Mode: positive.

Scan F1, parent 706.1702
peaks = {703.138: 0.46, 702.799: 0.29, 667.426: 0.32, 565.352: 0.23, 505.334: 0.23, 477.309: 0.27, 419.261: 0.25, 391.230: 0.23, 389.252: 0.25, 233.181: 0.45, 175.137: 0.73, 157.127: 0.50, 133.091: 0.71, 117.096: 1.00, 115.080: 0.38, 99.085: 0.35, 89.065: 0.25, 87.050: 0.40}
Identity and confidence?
Formula only (level 4): C28H31F3N3O13P, [M+H]+. It comes off at 581 s.

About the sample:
Organism or sample type: Mus musculus
Acquired on: impact
Treatment: uninfected control
Infection phase: post
Health: healthy
Latitude and longitude as deposited: 32.84 N, 117.26 W
Extract: 50% methanol
Method: LC-MS C18 positive ESI, maXis Impact
Time: day 3 post-infection
Material: feces
